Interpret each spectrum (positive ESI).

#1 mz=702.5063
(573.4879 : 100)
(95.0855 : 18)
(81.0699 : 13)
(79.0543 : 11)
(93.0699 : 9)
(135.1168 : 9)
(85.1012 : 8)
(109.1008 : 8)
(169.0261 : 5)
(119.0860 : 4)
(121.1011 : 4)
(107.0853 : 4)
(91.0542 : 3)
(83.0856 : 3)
The ion is C38H73NO8P+. tR 6.2 min.
Fragment ions: 79.0543 = C6H7+; 81.0699 = C6H9+; 85.1012 = C6H13+; 93.0699 = C7H9+; 95.0855 = C7H11+; 109.1008 = C8H13+; 119.0860 = C9H11+; 121.1011 = C9H13+; 135.1168 = C10H15+; 169.0261 = C4H10O5P+; 573.4879 = C37H65O4+

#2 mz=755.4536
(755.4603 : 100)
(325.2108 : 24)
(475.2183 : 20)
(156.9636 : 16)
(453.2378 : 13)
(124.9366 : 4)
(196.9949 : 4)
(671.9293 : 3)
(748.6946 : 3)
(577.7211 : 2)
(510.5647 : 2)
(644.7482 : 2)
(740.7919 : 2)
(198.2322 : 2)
Unassigned. tR 6.2 min.

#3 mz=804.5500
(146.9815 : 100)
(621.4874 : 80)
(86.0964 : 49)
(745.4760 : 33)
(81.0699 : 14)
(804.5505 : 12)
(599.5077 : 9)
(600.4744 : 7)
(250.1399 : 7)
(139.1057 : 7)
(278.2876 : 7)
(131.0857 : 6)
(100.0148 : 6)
C44H80NNaO8P+; most likely C44H80NO8P as [M+Na]+. No structure assigned. tR 6.2 min.
Fragment ions: 81.0699 = C6H9+; 86.0964 = C5H12N+; 131.0857 = C10H11+; 146.9815 = C2H5NaO4P+; 745.4760 = C41H71NaO8P+ (C3H9N lost); 804.5505 = C44H80NNaO8P+ (precursor)

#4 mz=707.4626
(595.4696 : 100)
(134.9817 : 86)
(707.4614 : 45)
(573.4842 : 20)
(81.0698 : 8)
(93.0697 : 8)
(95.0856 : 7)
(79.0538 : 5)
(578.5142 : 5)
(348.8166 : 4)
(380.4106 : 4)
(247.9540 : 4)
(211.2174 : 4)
C38H69NaO8P+; most likely C38H69O8P as [M+Na]+. No structure assigned. tR 6.3 min.
Fragment ions: 79.0538 = C6H7+; 81.0698 = C6H9+; 93.0697 = C7H9+; 95.0856 = C7H11+; 134.9817 = CH5NaO4P+; 573.4842 = C35H66NaO4+; 707.4614 = C38H69NaO8P+ (precursor)
Candidates for C38H69O8P [M+Na]+, with the chance of each: CCC=CCC=CCC=CCCCCCCCC(=O)OC(COC(=O)CCCCCCCCCCCCCCC)COP(=O)(O)OC 0.30; CCC=CCC=CCC=CCCCCCCCC(=O)OCC(COP(=O)(O)OC)OC(=O)CCCCCCCCCCCCCCC (in silico) 0.04; CCCCC=CCC=CCCCCCCCC(=O)OC(COC(=O)CCCCCCCC=CCCCCCCC)COP(=O)(O)OC 0.03; not listed 0.63

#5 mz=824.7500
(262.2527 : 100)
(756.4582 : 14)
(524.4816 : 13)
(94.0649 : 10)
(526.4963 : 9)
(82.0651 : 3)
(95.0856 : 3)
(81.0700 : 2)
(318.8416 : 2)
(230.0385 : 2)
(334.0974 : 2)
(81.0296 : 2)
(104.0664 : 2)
Not annotated. tR 6.3 min.

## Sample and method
Instrument: Q-Exactive
This injection: run type: blank
Data set: Corn Time Laps II
